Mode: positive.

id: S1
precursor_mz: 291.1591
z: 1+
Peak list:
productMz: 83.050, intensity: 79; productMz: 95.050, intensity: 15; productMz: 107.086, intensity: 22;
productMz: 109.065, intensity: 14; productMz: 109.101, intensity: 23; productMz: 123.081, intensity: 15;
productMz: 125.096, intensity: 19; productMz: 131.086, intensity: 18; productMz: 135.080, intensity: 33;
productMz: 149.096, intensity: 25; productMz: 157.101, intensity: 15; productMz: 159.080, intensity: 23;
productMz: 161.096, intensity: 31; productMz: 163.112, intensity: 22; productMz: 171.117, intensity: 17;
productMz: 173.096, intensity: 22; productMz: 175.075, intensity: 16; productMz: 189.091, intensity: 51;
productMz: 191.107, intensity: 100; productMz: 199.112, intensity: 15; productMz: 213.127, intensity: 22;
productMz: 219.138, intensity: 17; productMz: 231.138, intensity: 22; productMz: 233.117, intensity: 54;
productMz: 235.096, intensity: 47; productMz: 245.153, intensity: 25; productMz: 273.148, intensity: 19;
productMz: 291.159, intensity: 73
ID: Ion formula C17H23O4+; adduct and structure open. Estimated probability 0.99. tR 8.2 min.
Peak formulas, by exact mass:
- 83.050: C5H7O+
- 95.050: C6H7O+
- 107.086: C8H11+
- 109.065: C7H9O+
- 109.101: C8H13+
- 125.096: C8H13O+
- 131.086: C10H11+
- 157.101: C12H13+
- 159.080: C11H11O+
- 161.096: C11H13O+
- 163.112: C11H15O+
- 171.117: C13H15+
- 173.096: C12H13O+
- 175.075: C11H11O2+
- 189.091: C12H13O2+
- 191.107: C12H15O2+
- 199.112: C14H15O+ (loss of C3H8O3)
- 213.127: C15H17O+ (loss of C2H6O3)
- 219.138: C14H19O2+ (loss of C3H4O2)
- 231.138: C15H19O2+ (loss of C2H4O2)
- 233.117: C14H17O3+ (loss of C3H6O)
- 235.096: C13H15O4+ (loss of C4H8)
- 245.153: C16H21O2+ (loss of CH2O2)
- 273.148: C17H21O3+ (loss of H2O)
- 291.159: precursor

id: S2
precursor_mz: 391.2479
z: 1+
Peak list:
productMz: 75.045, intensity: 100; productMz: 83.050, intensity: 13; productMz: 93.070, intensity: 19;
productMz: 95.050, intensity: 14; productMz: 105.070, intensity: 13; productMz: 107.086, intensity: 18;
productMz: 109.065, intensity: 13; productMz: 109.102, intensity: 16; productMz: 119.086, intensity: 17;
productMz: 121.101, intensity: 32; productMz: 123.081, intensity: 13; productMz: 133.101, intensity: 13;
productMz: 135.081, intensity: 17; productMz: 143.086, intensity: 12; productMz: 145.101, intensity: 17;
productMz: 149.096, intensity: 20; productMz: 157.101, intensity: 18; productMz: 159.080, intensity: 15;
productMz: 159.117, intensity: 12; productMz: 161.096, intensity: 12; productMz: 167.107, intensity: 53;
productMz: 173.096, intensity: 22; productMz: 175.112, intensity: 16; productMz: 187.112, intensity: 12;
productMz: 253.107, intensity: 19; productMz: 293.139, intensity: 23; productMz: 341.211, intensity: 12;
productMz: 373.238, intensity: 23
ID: Ion formula C23H35O5+; adduct and structure open. Estimated probability 0.99. tR 8.1 min.
Peak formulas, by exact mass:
- 75.045: C3H7O2+
- 83.050: C5H7O+
- 93.070: C7H9+
- 95.050: C6H7O+
- 105.070: C8H9+
- 107.086: C8H11+
- 109.065: C7H9O+
- 109.102: C8H13+
- 119.086: C9H11+
- 143.086: C11H11+
- 157.101: C12H13+
- 159.080: C11H11O+
- 159.117: C12H15+
- 161.096: C11H13O+
- 167.107: C10H15O2+
- 173.096: C12H13O+
- 175.112: C12H15O+
- 187.112: C13H15O+
- 253.107: C13H17O5+
- 293.139: C16H21O5+ (loss of C7H14)
- 341.211: C22H29O3+ (loss of CH6O2)
- 373.238: C23H33O4+ (loss of H2O)

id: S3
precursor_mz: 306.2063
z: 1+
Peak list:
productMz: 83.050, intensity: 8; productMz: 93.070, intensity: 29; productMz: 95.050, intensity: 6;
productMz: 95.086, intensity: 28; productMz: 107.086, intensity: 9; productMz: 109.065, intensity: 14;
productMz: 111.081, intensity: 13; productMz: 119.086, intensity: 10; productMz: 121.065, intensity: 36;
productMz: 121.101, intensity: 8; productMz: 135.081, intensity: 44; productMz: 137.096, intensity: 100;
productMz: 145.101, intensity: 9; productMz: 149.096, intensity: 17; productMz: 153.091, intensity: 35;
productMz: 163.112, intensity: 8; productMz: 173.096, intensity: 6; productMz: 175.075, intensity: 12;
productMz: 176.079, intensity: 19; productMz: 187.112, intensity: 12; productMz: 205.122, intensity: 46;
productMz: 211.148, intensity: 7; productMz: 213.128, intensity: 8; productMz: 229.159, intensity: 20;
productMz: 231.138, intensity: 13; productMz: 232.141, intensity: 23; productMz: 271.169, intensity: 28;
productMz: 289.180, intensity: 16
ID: Ion formula C18H28NO3+; adduct and structure open. Estimated probability 1.00. tR 8.0 min.
Peak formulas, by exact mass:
- 83.050: C5H7O+
- 93.070: C7H9+
- 95.050: C6H7O+
- 95.086: C7H11+
- 107.086: C8H11+
- 109.065: C7H9O+
- 111.081: C7H11O+
- 119.086: C9H11+
- 121.065: C8H9O+
- 137.096: C9H13O+
- 153.091: C9H13O2+
- 163.112: C11H15O+
- 173.096: C12H13O+
- 175.075: C11H11O2+
- 187.112: C13H15O+
- 205.122: C13H17O2+
- 211.148: C16H19+ (loss of C2H9NO3)
- 213.128: C15H17O+ (loss of C3H11NO2)
- 229.159: C16H21O+ (loss of C2H7NO2)
- 231.138: C15H19O2+ (loss of C3H9NO)
- 271.169: C18H23O2+ (loss of H2O + NH3)
- 289.180: C18H25O3+ (loss of NH3)

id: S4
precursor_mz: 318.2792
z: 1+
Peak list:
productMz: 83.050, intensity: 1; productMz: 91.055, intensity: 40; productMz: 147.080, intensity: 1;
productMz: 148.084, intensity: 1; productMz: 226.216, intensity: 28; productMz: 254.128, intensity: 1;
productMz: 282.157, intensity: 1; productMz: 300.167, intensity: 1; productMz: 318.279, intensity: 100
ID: Likely formula C21H36NO ([M]+, ion C21H36NO+). Estimated probability 0.91. tR 8.1 min.
Structure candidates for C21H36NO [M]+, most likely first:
- 0.23 CC(=O)CCCCCCCCCC[N+](C)(C)Cc1ccccc1 (in silico)
- 0.77 something else
Peak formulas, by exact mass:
- 91.055: C7H7+
- 226.216: C14H28NO+ (loss of C7H8)
- 318.279: precursor

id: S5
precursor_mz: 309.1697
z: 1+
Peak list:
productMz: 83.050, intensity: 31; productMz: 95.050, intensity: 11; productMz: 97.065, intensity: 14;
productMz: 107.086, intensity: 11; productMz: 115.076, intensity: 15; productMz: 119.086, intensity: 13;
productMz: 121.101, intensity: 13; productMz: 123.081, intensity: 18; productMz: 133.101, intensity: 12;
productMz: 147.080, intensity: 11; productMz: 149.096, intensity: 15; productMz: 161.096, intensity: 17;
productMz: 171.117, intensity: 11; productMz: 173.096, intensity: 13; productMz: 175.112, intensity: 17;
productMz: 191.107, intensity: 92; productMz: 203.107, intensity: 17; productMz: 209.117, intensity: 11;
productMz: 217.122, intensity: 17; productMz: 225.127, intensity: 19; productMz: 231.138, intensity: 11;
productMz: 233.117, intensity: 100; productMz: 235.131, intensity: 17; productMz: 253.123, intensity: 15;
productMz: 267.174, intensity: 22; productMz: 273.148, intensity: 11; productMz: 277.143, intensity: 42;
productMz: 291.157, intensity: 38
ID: Ion formula C17H25O5+; adduct and structure open. Estimated probability 0.99. tR 8.1 min.
Peak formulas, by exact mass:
- 83.050: C5H7O+
- 95.050: C6H7O+
- 97.065: C6H9O+
- 107.086: C8H11+
- 115.076: C6H11O2+
- 119.086: C9H11+
- 147.080: C10H11O+
- 161.096: C11H13O+
- 171.117: C13H15+
- 173.096: C12H13O+
- 175.112: C12H15O+
- 191.107: C12H15O2+
- 203.107: C13H15O2+
- 209.117: C12H17O3+
- 217.122: C14H17O2+ (loss of C3H8O3)
- 225.127: C16H17O+ (loss of CH8O4)
- 231.138: C15H19O2+ (loss of C2H6O3)
- 233.117: C14H17O3+ (loss of C3H8O2)
- 277.143: C16H21O4+ (loss of CH4O)

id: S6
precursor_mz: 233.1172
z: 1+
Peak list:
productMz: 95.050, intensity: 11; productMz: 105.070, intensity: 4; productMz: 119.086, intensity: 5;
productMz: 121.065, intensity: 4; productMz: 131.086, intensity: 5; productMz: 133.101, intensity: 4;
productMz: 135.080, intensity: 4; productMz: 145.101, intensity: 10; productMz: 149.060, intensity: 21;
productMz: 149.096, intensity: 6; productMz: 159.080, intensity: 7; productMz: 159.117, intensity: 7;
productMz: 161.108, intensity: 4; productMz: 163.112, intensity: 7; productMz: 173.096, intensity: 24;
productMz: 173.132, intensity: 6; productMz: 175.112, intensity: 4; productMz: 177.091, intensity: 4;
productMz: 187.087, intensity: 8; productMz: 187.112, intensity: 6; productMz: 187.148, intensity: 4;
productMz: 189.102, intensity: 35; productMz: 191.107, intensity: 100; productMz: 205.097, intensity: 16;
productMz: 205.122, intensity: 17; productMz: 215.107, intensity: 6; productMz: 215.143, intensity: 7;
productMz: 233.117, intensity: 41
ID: Ion formula C14H17O3+; adduct and structure open. Estimated probability 1.00. Possibly an in-source product of S1. tR 8.1 min.
Peak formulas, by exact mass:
- 95.050: C6H7O+
- 105.070: C8H9+
- 119.086: C9H11+
- 121.065: C8H9O+
- 131.086: C10H11+
- 149.060: C9H9O2+ (loss of C5H8O)
- 159.080: C11H11O+ (loss of C3H6O2)
- 159.117: C12H15+ (loss of C2H2O3)
- 163.112: C11H15O+ (loss of C3H2O2)
- 173.096: C12H13O+ (loss of C2H4O2)
- 187.112: C13H15O+ (loss of CH2O2)
- 191.107: C12H15O2+ (loss of C2H2O)
- 205.122: C13H17O2+ (loss of CO)
- 215.107: C14H15O2+ (loss of H2O)
- 233.117: precursor

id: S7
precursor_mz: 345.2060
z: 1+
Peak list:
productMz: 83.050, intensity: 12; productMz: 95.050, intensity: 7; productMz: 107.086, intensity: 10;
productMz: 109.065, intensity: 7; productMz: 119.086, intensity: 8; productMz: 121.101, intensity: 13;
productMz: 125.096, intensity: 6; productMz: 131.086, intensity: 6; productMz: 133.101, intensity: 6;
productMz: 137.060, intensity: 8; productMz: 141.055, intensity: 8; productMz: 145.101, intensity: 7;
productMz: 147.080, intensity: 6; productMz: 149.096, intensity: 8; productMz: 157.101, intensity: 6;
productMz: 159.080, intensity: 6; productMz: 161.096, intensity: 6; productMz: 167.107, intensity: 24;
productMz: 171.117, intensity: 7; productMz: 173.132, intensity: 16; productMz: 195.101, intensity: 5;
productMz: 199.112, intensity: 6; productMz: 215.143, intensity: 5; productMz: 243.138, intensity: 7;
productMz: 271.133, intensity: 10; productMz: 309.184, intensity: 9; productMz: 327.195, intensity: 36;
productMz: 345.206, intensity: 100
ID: Ion formula C21H29O4+; adduct and structure open. Estimated probability 1.00. tR 8.1 min.
Peak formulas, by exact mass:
- 83.050: C5H7O+
- 95.050: C6H7O+
- 107.086: C8H11+
- 109.065: C7H9O+
- 119.086: C9H11+
- 125.096: C8H13O+
- 131.086: C10H11+
- 137.060: C8H9O2+
- 141.055: C7H9O3+
- 147.080: C10H11O+
- 157.101: C12H13+
- 159.080: C11H11O+
- 161.096: C11H13O+
- 167.107: C10H15O2+
- 171.117: C13H15+
- 173.132: C13H17+
- 195.101: C11H15O3+
- 199.112: C14H15O+
- 215.143: C15H19O+
- 243.138: C16H19O2+
- 271.133: C17H19O3+ (loss of C4H10O)
- 327.195: C21H27O3+ (loss of H2O)
- 345.206: precursor

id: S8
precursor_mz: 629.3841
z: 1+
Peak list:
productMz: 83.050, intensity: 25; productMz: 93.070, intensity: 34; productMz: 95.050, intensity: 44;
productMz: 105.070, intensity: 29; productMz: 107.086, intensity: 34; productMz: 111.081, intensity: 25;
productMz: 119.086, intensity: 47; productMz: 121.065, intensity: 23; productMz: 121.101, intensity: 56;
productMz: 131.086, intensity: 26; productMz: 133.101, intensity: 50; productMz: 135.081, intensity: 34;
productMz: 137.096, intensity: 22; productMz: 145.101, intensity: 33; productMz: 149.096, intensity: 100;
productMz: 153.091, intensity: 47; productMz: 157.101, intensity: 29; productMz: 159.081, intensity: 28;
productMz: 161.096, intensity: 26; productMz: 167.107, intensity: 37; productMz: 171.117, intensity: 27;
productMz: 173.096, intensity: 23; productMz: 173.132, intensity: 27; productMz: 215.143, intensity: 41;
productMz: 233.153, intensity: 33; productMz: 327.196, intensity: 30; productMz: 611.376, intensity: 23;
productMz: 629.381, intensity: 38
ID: Likely formula C40H52O6 ([M+H]+, ion C40H53O6+). Likely class: Prenol lipids. Estimated probability 0.92. tR 8.2 min.
Peak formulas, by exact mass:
- 83.050: C5H7O+
- 93.070: C7H9+
- 95.050: C6H7O+
- 105.070: C8H9+
- 107.086: C8H11+
- 111.081: C7H11O+
- 119.086: C9H11+
- 121.065: C8H9O+
- 131.086: C10H11+
- 137.096: C9H13O+
- 153.091: C9H13O2+
- 157.101: C12H13+
- 159.081: C11H11O+
- 161.096: C11H13O+
- 167.107: C10H15O2+
- 171.117: C13H15+
- 173.096: C12H13O+
- 173.132: C13H17+
- 215.143: C15H19O+
- 233.153: C15H21O2+
- 327.196: C21H27O3+
- 629.381: precursor

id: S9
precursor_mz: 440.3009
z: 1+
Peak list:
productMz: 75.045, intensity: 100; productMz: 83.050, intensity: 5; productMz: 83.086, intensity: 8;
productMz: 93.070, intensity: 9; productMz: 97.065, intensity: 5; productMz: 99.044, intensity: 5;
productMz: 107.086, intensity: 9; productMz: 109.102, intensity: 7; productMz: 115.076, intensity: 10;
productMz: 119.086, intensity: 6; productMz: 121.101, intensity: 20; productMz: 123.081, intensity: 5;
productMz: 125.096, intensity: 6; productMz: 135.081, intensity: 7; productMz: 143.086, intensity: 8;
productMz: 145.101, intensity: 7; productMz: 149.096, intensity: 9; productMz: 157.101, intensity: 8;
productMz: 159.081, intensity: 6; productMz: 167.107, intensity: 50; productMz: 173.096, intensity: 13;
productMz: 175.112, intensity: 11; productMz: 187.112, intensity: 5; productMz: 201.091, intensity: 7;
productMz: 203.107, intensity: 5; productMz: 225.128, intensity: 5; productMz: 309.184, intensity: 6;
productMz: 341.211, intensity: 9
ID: Likely formula C24H38O6 ([M+NH4]+, ion C24H42NO6+). Estimated probability 0.97. tR 8.1 min.
Peak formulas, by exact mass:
- 75.045: C3H7O2+
- 83.050: C5H7O+
- 83.086: C6H11+
- 93.070: C7H9+
- 97.065: C6H9O+
- 99.044: C5H7O2+
- 107.086: C8H11+
- 109.102: C8H13+
- 115.076: C6H11O2+
- 119.086: C9H11+
- 125.096: C8H13O+
- 143.086: C11H11+
- 157.101: C12H13+
- 159.081: C11H11O+
- 167.107: C10H15O2+
- 173.096: C12H13O+
- 175.112: C12H15O+
- 187.112: C13H15O+
- 201.091: C13H13O2+
- 203.107: C13H15O2+
- 225.128: C16H17O+
- 309.184: C21H25O2+
- 341.211: C22H29O3+ (loss of C2H13NO3)

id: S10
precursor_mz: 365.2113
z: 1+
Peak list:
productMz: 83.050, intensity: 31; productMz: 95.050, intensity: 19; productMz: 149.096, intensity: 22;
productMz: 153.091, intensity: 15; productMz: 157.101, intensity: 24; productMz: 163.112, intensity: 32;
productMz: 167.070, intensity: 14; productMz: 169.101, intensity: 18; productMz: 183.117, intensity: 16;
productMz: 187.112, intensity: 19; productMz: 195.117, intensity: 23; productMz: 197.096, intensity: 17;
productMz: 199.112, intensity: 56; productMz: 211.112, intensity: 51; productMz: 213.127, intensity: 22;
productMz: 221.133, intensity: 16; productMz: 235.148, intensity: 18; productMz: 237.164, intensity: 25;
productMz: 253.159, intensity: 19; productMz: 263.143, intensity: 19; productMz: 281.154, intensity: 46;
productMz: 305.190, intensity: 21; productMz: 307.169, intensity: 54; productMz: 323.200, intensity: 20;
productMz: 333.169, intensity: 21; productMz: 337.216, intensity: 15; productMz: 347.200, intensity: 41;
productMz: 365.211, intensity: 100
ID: Ion formula C24H29O3+; adduct and structure open. Estimated probability 1.00. tR 8.0 min.
Peak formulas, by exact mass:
- 83.050: C5H7O+
- 95.050: C6H7O+
- 153.091: C9H13O2+
- 157.101: C12H13+
- 163.112: C11H15O+
- 167.070: C9H11O3+
- 169.101: C13H13+
- 183.117: C14H15+
- 187.112: C13H15O+
- 195.117: C15H15+
- 197.096: C14H13O+
- 199.112: C14H15O+
- 211.112: C15H15O+
- 213.127: C15H17O+
- 221.133: C17H17+
- 235.148: C18H19+
- 237.164: C18H21+
- 253.159: C18H21O+
- 263.143: C19H19O+
- 281.154: C19H21O2+ (loss of C5H8O)
- 305.190: C22H25O+ (loss of C2H4O2)
- 307.169: C21H23O2+ (loss of C3H6O)
- 323.200: C22H27O2+ (loss of C2H2O)
- 337.216: C23H29O2+ (loss of CO)
- 347.200: C24H27O2+ (loss of H2O)
- 365.211: precursor

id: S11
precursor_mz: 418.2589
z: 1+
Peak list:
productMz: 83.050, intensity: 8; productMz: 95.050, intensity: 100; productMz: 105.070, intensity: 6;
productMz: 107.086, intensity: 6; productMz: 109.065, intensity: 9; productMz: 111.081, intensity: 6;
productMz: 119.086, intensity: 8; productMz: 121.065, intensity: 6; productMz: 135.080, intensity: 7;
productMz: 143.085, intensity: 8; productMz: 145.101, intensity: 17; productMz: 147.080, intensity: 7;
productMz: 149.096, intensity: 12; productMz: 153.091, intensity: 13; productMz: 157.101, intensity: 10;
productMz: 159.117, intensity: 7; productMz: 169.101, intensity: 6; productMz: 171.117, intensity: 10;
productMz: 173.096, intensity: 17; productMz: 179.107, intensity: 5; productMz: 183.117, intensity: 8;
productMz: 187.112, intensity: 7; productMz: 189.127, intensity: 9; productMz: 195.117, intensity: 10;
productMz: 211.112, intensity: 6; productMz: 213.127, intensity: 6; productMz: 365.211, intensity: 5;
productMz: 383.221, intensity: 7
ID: Ion formula C24H36NO5+; adduct and structure open. Estimated probability 1.00. tR 8.0 min.
Peak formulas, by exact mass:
- 83.050: C5H7O+
- 95.050: C6H7O+
- 105.070: C8H9+
- 107.086: C8H11+
- 109.065: C7H9O+
- 111.081: C7H11O+
- 119.086: C9H11+
- 121.065: C8H9O+
- 143.085: C11H11+
- 147.080: C10H11O+
- 153.091: C9H13O2+
- 157.101: C12H13+
- 159.117: C12H15+
- 169.101: C13H13+
- 171.117: C13H15+
- 173.096: C12H13O+
- 179.107: C11H15O2+
- 183.117: C14H15+
- 187.112: C13H15O+
- 189.127: C13H17O+
- 195.117: C15H15+
- 211.112: C15H15O+
- 213.127: C15H17O+
- 365.211: C24H29O3+ (loss of 2 H2O + NH3)
- 383.221: C24H31O4+ (loss of H2O + NH3)

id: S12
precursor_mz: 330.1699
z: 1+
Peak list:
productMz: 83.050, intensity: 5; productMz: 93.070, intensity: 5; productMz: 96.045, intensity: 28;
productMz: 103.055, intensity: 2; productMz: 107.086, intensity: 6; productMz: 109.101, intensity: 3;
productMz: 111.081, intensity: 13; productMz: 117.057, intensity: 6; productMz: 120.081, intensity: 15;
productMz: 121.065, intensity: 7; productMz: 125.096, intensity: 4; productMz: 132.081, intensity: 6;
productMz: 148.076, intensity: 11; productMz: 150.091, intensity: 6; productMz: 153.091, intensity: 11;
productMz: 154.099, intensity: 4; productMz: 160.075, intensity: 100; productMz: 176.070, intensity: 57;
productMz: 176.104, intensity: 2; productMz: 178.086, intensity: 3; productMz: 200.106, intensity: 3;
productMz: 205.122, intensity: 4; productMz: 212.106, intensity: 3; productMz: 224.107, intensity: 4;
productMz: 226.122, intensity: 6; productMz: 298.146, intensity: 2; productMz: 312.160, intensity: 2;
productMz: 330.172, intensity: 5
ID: Likely formula C19H23NO4 ([M+H]+, ion C19H24NO4+). Estimated probability 0.89. tR 8.2 min.
Peak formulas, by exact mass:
- 83.050: C5H7O+
- 93.070: C7H9+
- 96.045: C5H6NO+
- 107.086: C8H11+
- 111.081: C7H11O+
- 120.081: C8H10N+
- 121.065: C8H9O+
- 125.096: C8H13O+
- 132.081: C9H10N+
- 148.076: C9H10NO+
- 150.091: C9H12NO+
- 153.091: C9H13O2+
- 160.075: C10H10NO+
- 176.070: C10H10NO2+
- 205.122: C13H17O2+
- 226.122: C15H16NO+
- 330.172: precursor

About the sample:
Organism listed for the study: Bacillariophyta
Instrument: Q Exactive
Preparation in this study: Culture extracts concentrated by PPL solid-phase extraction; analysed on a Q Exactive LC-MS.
Run details: extract: PPL solid-phase extraction
Study: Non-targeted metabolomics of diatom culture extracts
